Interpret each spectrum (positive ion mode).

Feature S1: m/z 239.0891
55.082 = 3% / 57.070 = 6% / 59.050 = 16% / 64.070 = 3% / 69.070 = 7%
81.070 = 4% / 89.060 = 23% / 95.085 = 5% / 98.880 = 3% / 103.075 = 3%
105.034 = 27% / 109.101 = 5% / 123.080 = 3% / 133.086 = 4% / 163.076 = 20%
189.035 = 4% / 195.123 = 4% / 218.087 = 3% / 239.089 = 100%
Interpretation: Ion formula C10H16NaO5+; adduct and structure open. Another ion of the same compound would help confirm this. Retention 255 s.
Fragment ions: 57.070 = C4H9+; 59.050 = C3H7O+; 69.070 = C5H9+; 81.070 = C6H9+; 89.060 = C4H9O2+; 95.085 = C7H11+; 103.075 = C5H11O2+; 105.034 = C7H5O+; 109.101 = C8H13+; 123.080 = C8H11O+; 133.086 = C6H13O3+; 163.076 = C10H11O2+ (loss of H5NaO3); 239.089 = precursor

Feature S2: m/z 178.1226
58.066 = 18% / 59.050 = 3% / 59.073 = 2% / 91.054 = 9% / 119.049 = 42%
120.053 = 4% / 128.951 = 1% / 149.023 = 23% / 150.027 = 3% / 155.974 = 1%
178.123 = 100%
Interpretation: Ion formula C11H16NO+; adduct and structure open. Possibly formed in the source. Retention 261 s.
Fragment ions: 58.066 = C3H8N+; 59.050 = C3H7O+; 91.054 = C7H7+ (loss of C4H9NO); 119.049 = C8H7O+ (loss of C3H9N); 178.123 = precursor

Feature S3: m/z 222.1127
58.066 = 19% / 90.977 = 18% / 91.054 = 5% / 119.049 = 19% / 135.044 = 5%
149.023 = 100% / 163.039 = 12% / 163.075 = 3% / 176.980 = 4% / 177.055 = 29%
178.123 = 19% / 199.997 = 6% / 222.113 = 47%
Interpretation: Ion formula C12H16NO3+; adduct and structure open. Retention 261 s.
Fragment ions: 58.066 = C3H8N+; 91.054 = C7H7+; 119.049 = C8H7O+; 135.044 = C8H7O2+ (loss of C4H9NO); 149.023 = C8H5O3+ (loss of C4H11N); 163.039 = C9H7O3+ (loss of C3H9N); 177.055 = C10H9O3+ (loss of C2H7N); 178.123 = C11H16NO+ (loss of CO2); 222.113 = precursor
Possible structures for C12H16NO3 [M]+ (probability): 0.10 C[N+](C)(C)CC(=O)c1ccc(C(=O)O)cc1 (in silico); 0.03 [2-(1,3-benzodioxol-5-yl)-2-oxoethyl]-trimethylazanium, C[N+](C)(C)CC(=O)c1ccc2c(c1)OCO2; 0.87 other

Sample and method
Instrument: Q Exactive
Run type: blank
Project: ONR RatStudy
